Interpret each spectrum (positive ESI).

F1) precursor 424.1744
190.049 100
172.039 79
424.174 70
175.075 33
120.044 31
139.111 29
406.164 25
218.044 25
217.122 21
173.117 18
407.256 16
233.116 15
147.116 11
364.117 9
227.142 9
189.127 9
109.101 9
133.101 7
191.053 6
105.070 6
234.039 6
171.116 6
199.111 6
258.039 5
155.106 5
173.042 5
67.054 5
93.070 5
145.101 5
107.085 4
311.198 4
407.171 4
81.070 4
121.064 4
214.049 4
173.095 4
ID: Likely formula C24H25NO6 ([M+H]+, ion C24H26NO6+). Confidence 0.87. RT = 283 s.
Fragment ions: 67.054 = C5H7+ | 93.070 = C7H9+ | 105.070 = C8H9+ | 107.085 = C8H11+ | 109.101 = C8H13+ | 120.044 = C7H6NO+ | 139.111 = C9H15O+ | 145.101 = C11H13+ | 147.116 = C11H15+ | 155.106 = C9H15O2+ | 171.116 = C13H15+ | 172.039 = C10H6NO2+ | 173.117 = C9H17O3+ | 175.075 = C11H11O2+ | 189.127 = C13H17O+ | 190.049 = C10H8NO3+ | 199.111 = C14H15O+ | 217.122 = C14H17O2+ | 218.044 = C11H8NO4+ | 227.142 = C16H19O+ | 233.116 = C14H17O3+ | 234.039 = C11H8NO5+ | 258.039 = C13H8NO5+ | 364.117 = C21H18NO5+ | 406.164 = C24H24NO5+ | 424.174 = precursor

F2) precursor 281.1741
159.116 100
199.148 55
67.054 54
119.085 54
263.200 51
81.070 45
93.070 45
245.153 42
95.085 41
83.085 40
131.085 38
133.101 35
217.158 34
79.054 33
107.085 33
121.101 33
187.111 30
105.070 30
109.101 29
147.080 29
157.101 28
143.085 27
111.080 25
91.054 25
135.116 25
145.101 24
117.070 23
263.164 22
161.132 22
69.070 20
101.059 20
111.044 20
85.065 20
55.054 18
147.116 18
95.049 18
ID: Composition C16H25O4+; not identified further. Confidence 1.00. RT = 287 s.
Fragment ions: 55.054 = C4H7+ | 67.054 = C5H7+ | 69.070 = C5H9+ | 79.054 = C6H7+ | 81.070 = C6H9+ | 83.085 = C6H11+ | 85.065 = C5H9O+ | 91.054 = C7H7+ | 93.070 = C7H9+ | 95.049 = C6H7O+ | 95.085 = C7H11+ | 101.059 = C5H9O2+ | 105.070 = C8H9+ | 107.085 = C8H11+ | 109.101 = C8H13+ | 111.044 = C6H7O2+ | 111.080 = C7H11O+ | 117.070 = C9H9+ | 119.085 = C9H11+ | 131.085 = C10H11+ | 135.116 = C10H15+ | 143.085 = C11H11+ | 145.101 = C11H13+ | 147.080 = C10H11O+ | 147.116 = C11H15+ | 159.116 = C12H15+ | 161.132 = C12H17+ | 187.111 = C13H15O+ | 199.148 = C15H19+ | 217.158 = C15H21O+ | 245.153 = C16H21O2+ | 263.164 = C16H23O3+

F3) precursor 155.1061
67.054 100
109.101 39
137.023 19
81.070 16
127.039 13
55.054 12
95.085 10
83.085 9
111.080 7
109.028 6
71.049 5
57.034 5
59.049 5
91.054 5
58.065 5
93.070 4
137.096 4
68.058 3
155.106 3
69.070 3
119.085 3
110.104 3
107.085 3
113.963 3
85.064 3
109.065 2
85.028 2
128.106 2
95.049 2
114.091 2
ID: Composition C9H15O2+; not identified further. Confidence 1.00. RT = 280 s.
Fragment ions: 55.054 = C4H7+ | 57.034 = C3H5O+ | 59.049 = C3H7O+ | 67.054 = C5H7+ | 71.049 = C4H7O+ | 81.070 = C6H9+ | 83.085 = C6H11+ | 91.054 = C7H7+ | 93.070 = C7H9+ | 95.085 = C7H11+ | 109.101 = C8H13+ | 111.080 = C7H11O+ | 137.096 = C9H13O+ | 155.106 = precursor

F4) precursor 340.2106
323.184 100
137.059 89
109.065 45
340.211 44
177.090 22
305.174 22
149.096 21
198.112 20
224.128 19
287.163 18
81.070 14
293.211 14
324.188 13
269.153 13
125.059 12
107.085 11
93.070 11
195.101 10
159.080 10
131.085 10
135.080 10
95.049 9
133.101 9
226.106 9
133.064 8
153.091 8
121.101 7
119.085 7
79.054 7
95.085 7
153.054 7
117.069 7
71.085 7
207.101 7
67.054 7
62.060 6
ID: Composition C18H30NO5+; not identified further. Confidence 0.99. RT = 280 s.
Fragment ions: 67.054 = C5H7+ | 71.085 = C5H11+ | 79.054 = C6H7+ | 81.070 = C6H9+ | 93.070 = C7H9+ | 95.049 = C6H7O+ | 95.085 = C7H11+ | 107.085 = C8H11+ | 109.065 = C7H9O+ | 117.069 = C9H9+ | 119.085 = C9H11+ | 125.059 = C7H9O2+ | 131.085 = C10H11+ | 133.064 = C9H9O+ | 135.080 = C9H11O+ | 137.059 = C8H9O2+ | 149.096 = C10H13O+ | 153.054 = C8H9O3+ | 153.091 = C9H13O2+ | 159.080 = C11H11O+ | 177.090 = C11H13O2+ | 195.101 = C11H15O3+ | 198.112 = C10H16NO3+ | 207.101 = C12H15O3+ | 224.128 = C12H18NO3+ | 226.106 = C11H16NO4+ | 269.153 = C18H21O2+ | 287.163 = C18H23O3+ | 305.174 = C18H25O4+ | 323.184 = C18H27O5+ | 340.211 = precursor

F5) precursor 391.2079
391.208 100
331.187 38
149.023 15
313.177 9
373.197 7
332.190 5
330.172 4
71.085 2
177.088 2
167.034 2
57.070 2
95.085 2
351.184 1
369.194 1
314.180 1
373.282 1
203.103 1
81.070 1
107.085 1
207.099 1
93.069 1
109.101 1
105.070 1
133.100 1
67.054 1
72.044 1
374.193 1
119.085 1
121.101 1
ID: Likely formula C20H32O6 ([M+Na]+, ion C20H32NaO6+). Confidence 0.97. RT = 279 s.
Fragment ions: 57.070 = C4H9+ | 71.085 = C5H11+ | 95.085 = C7H11+ | 149.023 = C8H5O3+ | 167.034 = C8H7O4+ | 177.088 = C9H14NaO2+ | 313.177 = C18H26NaO3+ | 331.187 = C18H28NaO4+ | 373.197 = C20H30NaO5+ | 391.208 = precursor

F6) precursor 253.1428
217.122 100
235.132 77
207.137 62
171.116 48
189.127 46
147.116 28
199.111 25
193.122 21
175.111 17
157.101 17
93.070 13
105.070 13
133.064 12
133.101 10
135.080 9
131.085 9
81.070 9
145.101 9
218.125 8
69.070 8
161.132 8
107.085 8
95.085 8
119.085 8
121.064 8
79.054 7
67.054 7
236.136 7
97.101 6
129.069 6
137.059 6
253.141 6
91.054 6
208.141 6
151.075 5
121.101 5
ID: Composition C14H21O4+; not identified further. Confidence 1.00. RT = 282 s.
Fragment ions: 67.054 = C5H7+ | 69.070 = C5H9+ | 79.054 = C6H7+ | 81.070 = C6H9+ | 91.054 = C7H7+ | 93.070 = C7H9+ | 95.085 = C7H11+ | 97.101 = C7H13+ | 105.070 = C8H9+ | 107.085 = C8H11+ | 119.085 = C9H11+ | 121.064 = C8H9O+ | 129.069 = C10H9+ | 131.085 = C10H11+ | 133.064 = C9H9O+ | 135.080 = C9H11O+ | 137.059 = C8H9O2+ | 145.101 = C11H13+ | 147.116 = C11H15+ | 151.075 = C9H11O2+ | 157.101 = C12H13+ | 161.132 = C12H17+ | 171.116 = C13H15+ | 175.111 = C12H15O+ | 189.127 = C13H17O+ | 193.122 = C12H17O2+ | 199.111 = C14H15O+ | 207.137 = C13H19O2+ | 217.122 = C14H17O2+ | 235.132 = C14H19O3+ | 253.141 = precursor

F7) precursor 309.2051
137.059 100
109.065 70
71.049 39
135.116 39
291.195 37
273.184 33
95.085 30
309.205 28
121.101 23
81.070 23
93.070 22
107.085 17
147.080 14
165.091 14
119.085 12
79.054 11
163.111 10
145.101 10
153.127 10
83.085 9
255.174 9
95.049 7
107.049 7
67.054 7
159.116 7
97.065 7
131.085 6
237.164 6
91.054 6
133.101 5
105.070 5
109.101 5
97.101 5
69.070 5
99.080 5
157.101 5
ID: Composition C18H29O4+; not identified further. Confidence 0.99. RT = 282 s.
Fragment ions: 67.054 = C5H7+ | 69.070 = C5H9+ | 71.049 = C4H7O+ | 79.054 = C6H7+ | 81.070 = C6H9+ | 83.085 = C6H11+ | 91.054 = C7H7+ | 93.070 = C7H9+ | 95.049 = C6H7O+ | 95.085 = C7H11+ | 97.065 = C6H9O+ | 97.101 = C7H13+ | 99.080 = C6H11O+ | 105.070 = C8H9+ | 107.049 = C7H7O+ | 107.085 = C8H11+ | 109.065 = C7H9O+ | 109.101 = C8H13+ | 119.085 = C9H11+ | 131.085 = C10H11+ | 135.116 = C10H15+ | 137.059 = C8H9O2+ | 145.101 = C11H13+ | 147.080 = C10H11O+ | 153.127 = C10H17O+ | 157.101 = C12H13+ | 159.116 = C12H15+ | 163.111 = C11H15O+ | 165.091 = C10H13O2+ | 237.164 = C18H21+ | 255.174 = C18H23O+ | 273.184 = C18H25O2+ | 291.195 = C18H27O3+ | 309.205 = precursor

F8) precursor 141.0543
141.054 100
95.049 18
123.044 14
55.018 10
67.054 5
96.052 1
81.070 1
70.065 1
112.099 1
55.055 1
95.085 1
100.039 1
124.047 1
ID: Composition C7H9O3+; not identified further. Confidence 1.00. RT = 283 s.
Fragment ions: 55.018 = C3H3O+ | 55.055 = C4H7+ | 67.054 = C5H7+ | 95.049 = C6H7O+ | 123.044 = C7H7O2+ | 141.054 = precursor

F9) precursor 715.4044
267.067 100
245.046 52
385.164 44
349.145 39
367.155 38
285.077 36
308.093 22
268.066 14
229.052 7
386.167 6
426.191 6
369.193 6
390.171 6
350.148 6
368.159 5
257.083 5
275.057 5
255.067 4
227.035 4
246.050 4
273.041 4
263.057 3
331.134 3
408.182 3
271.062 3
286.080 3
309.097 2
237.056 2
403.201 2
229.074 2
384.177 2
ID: No annotation. RT = 280 s

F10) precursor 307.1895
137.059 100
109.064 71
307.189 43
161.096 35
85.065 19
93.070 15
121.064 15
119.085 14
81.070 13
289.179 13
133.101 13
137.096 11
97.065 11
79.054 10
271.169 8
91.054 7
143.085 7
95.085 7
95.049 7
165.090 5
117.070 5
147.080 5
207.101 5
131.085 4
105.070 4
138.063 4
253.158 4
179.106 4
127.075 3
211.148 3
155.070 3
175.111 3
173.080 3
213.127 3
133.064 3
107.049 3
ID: Composition C18H27O4+; not identified further. Confidence 0.99. RT = 287 s.
Fragment ions: 79.054 = C6H7+ | 81.070 = C6H9+ | 85.065 = C5H9O+ | 91.054 = C7H7+ | 93.070 = C7H9+ | 95.049 = C6H7O+ | 95.085 = C7H11+ | 97.065 = C6H9O+ | 105.070 = C8H9+ | 109.064 = C7H9O+ | 117.070 = C9H9+ | 119.085 = C9H11+ | 121.064 = C8H9O+ | 131.085 = C10H11+ | 137.059 = C8H9O2+ | 137.096 = C9H13O+ | 143.085 = C11H11+ | 147.080 = C10H11O+ | 161.096 = C11H13O+ | 165.090 = C10H13O2+ | 207.101 = C12H15O3+ | 271.169 = C18H23O2+ | 289.179 = C18H25O3+ | 307.189 = precursor

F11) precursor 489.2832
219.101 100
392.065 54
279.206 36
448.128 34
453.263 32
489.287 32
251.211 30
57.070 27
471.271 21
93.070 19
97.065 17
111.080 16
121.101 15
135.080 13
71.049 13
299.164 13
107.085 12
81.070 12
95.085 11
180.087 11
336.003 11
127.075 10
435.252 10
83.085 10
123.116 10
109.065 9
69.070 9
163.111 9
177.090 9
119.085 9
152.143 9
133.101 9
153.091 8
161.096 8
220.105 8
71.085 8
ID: Composition C28H41O7+; not identified further. Confidence 0.92. RT = 285 s.
Fragment ions: 57.070 = C4H9+ | 69.070 = C5H9+ | 71.049 = C4H7O+ | 71.085 = C5H11+ | 81.070 = C6H9+ | 83.085 = C6H11+ | 93.070 = C7H9+ | 95.085 = C7H11+ | 97.065 = C6H9O+ | 107.085 = C8H11+ | 109.065 = C7H9O+ | 111.080 = C7H11O+ | 119.085 = C9H11+ | 123.116 = C9H15+ | 127.075 = C7H11O2+ | 135.080 = C9H11O+ | 153.091 = C9H13O2+ | 161.096 = C11H13O+ | 163.111 = C11H15O+ | 177.090 = C11H13O2+ | 219.101 = C13H15O3+ | 299.164 = C19H23O3+ | 435.252 = C28H35O4+ | 453.263 = C28H37O5+ | 489.287 = precursor

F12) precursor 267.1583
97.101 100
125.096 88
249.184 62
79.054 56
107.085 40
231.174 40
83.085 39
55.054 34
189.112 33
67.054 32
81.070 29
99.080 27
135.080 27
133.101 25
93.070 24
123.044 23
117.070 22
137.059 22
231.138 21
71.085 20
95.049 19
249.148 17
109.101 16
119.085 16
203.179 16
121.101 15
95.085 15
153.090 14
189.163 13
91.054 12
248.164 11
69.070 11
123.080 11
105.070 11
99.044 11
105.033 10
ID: Composition C15H23O4+; not identified further. Confidence 1.00. RT = 281 s.
Fragment ions: 55.054 = C4H7+ | 67.054 = C5H7+ | 69.070 = C5H9+ | 71.085 = C5H11+ | 79.054 = C6H7+ | 81.070 = C6H9+ | 83.085 = C6H11+ | 91.054 = C7H7+ | 93.070 = C7H9+ | 95.049 = C6H7O+ | 95.085 = C7H11+ | 97.101 = C7H13+ | 99.044 = C5H7O2+ | 99.080 = C6H11O+ | 105.033 = C7H5O+ | 105.070 = C8H9+ | 107.085 = C8H11+ | 109.101 = C8H13+ | 117.070 = C9H9+ | 119.085 = C9H11+ | 123.044 = C7H7O2+ | 123.080 = C8H11O+ | 125.096 = C8H13O+ | 135.080 = C9H11O+ | 137.059 = C8H9O2+ | 153.090 = C9H13O2+ | 189.112 = C9H17O4+ | 189.163 = C14H21+ | 231.138 = C15H19O2+ | 249.148 = C15H21O3+

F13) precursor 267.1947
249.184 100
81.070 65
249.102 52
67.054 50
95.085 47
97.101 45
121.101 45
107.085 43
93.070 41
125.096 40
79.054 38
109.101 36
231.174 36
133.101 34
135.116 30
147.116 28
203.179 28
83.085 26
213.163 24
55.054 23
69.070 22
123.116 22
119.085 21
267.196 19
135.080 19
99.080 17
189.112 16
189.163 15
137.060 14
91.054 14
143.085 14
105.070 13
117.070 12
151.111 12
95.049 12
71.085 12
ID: Composition C16H27O3+; not identified further. Confidence 1.00. RT = 284 s.
Fragment ions: 55.054 = C4H7+ | 67.054 = C5H7+ | 69.070 = C5H9+ | 71.085 = C5H11+ | 79.054 = C6H7+ | 81.070 = C6H9+ | 83.085 = C6H11+ | 91.054 = C7H7+ | 93.070 = C7H9+ | 95.049 = C6H7O+ | 95.085 = C7H11+ | 97.101 = C7H13+ | 99.080 = C6H11O+ | 105.070 = C8H9+ | 107.085 = C8H11+ | 109.101 = C8H13+ | 117.070 = C9H9+ | 119.085 = C9H11+ | 123.116 = C9H15+ | 125.096 = C8H13O+ | 135.080 = C9H11O+ | 135.116 = C10H15+ | 137.060 = C8H9O2+ | 143.085 = C11H11+ | 147.116 = C11H15+ | 151.111 = C10H15O+ | 189.163 = C14H21+ | 203.179 = C15H23+ | 213.163 = C16H21+ | 231.174 = C16H23O+ | 249.184 = C16H25O2+ | 267.196 = precursor

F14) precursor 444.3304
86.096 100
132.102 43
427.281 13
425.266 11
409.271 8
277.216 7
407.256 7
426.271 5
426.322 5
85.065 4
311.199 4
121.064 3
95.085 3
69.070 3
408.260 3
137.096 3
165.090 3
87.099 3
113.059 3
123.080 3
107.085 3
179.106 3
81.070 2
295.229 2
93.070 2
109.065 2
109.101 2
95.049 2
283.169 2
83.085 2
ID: Composition C24H46NO6+; not identified further. Class: Carboxylic acids and derivatives. Confidence 0.99. RT = 279 s.
Fragment ions: 86.096 = C5H12N+ | 132.102 = C6H14NO2+ | 426.322 = C24H44NO5+

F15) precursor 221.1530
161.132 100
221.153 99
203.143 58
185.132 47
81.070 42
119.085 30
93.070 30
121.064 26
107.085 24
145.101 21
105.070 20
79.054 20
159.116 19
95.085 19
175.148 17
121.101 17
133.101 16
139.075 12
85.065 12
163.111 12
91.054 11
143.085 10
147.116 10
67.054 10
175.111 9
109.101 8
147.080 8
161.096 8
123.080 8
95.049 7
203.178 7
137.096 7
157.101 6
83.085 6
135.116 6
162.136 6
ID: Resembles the [M+H-H2O]+ spectrum of Walleminone (C=C1CC(O)C(O)C(C)C(=O)CC2C1CC2(C)C, m/z 235.1693); the precursor differs by -CH2. That gives C14H21O2+. The formula is firmer than the structure. RT = 281 s.
Fragment ions: 67.054 = C5H7+ | 79.054 = C6H7+ | 81.070 = C6H9+ | 83.085 = C6H11+ | 91.054 = C7H7+ | 93.070 = C7H9+ | 95.049 = C6H7O+ | 95.085 = C7H11+ | 105.070 = C8H9+ | 107.085 = C8H11+ | 109.101 = C8H13+ | 119.085 = C9H11+ | 121.064 = C8H9O+ | 123.080 = C8H11O+ | 135.116 = C10H15+ | 137.096 = C9H13O+ | 143.085 = C11H11+ | 145.101 = C11H13+ | 147.080 = C10H11O+ | 147.116 = C11H15+ | 157.101 = C12H13+ | 159.116 = C12H15+ | 161.096 = C11H13O+ | 161.132 = C12H17+ | 163.111 = C11H15O+ | 175.111 = C12H15O+ | 175.148 = C13H19+ | 185.132 = C14H17+ | 203.143 = C14H19O+ | 221.153 = precursor

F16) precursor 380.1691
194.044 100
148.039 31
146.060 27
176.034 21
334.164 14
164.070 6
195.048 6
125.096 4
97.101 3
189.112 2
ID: Composition C19H26NO7+; not identified further. Class: Carboxylic acids and derivatives. Confidence 0.99. RT = 279 s.
Fragment ions: 125.096 = C8H13O+ | 146.060 = C9H8NO+ | 148.039 = C8H6NO2+ | 164.070 = C9H10NO2+ | 176.034 = C9H6NO3+ | 194.044 = C9H8NO4+ | 334.164 = C18H24NO5+

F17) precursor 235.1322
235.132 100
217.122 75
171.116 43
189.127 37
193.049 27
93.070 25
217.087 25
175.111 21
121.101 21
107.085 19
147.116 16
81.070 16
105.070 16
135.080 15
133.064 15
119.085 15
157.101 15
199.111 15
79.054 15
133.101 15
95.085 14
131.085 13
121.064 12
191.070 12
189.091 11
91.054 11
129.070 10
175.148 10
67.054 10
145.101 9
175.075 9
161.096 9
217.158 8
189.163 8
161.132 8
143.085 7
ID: Composition C14H19O3+; not identified further. Confidence 1.00. RT = 283 s.
Fragment ions: 67.054 = C5H7+ | 79.054 = C6H7+ | 81.070 = C6H9+ | 91.054 = C7H7+ | 93.070 = C7H9+ | 95.085 = C7H11+ | 105.070 = C8H9+ | 107.085 = C8H11+ | 119.085 = C9H11+ | 121.064 = C8H9O+ | 129.070 = C10H9+ | 131.085 = C10H11+ | 133.064 = C9H9O+ | 135.080 = C9H11O+ | 143.085 = C11H11+ | 145.101 = C11H13+ | 147.116 = C11H15+ | 157.101 = C12H13+ | 161.096 = C11H13O+ | 161.132 = C12H17+ | 171.116 = C13H15+ | 175.075 = C11H11O2+ | 175.111 = C12H15O+ | 189.091 = C12H13O2+ | 189.127 = C13H17O+ | 191.070 = C11H11O3+ | 199.111 = C14H15O+ | 217.122 = C14H17O2+ | 235.132 = precursor

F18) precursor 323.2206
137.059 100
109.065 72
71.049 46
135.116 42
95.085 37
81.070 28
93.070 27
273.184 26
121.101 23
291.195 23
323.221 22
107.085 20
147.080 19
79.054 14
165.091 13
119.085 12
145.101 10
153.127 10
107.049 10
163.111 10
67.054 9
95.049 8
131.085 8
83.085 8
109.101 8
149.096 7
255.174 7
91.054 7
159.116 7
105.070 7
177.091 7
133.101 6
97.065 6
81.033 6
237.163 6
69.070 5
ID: Composition C19H31O4+; not identified further. Confidence 1.00. RT = 282 s.
Fragment ions: 67.054 = C5H7+ | 69.070 = C5H9+ | 71.049 = C4H7O+ | 79.054 = C6H7+ | 81.033 = C5H5O+ | 81.070 = C6H9+ | 83.085 = C6H11+ | 91.054 = C7H7+ | 93.070 = C7H9+ | 95.049 = C6H7O+ | 95.085 = C7H11+ | 97.065 = C6H9O+ | 105.070 = C8H9+ | 107.049 = C7H7O+ | 107.085 = C8H11+ | 109.065 = C7H9O+ | 109.101 = C8H13+ | 119.085 = C9H11+ | 131.085 = C10H11+ | 135.116 = C10H15+ | 137.059 = C8H9O2+ | 145.101 = C11H13+ | 147.080 = C10H11O+ | 149.096 = C10H13O+ | 153.127 = C10H17O+ | 159.116 = C12H15+ | 163.111 = C11H15O+ | 165.091 = C10H13O2+ | 177.091 = C11H13O2+ | 237.163 = C18H21+ | 255.174 = C18H23O+ | 273.184 = C18H25O2+ | 291.195 = C18H27O3+ | 323.221 = precursor

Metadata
Source: Alternaria
Mass spectrometer: Q Exactive
Preparation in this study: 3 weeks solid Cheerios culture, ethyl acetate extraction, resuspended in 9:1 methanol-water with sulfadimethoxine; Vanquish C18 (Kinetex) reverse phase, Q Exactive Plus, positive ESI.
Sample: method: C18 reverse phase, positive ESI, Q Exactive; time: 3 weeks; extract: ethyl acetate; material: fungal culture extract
Study: Chemical and Genetic Fungal Diversity
Tags: LCMS, ALTERNARIA
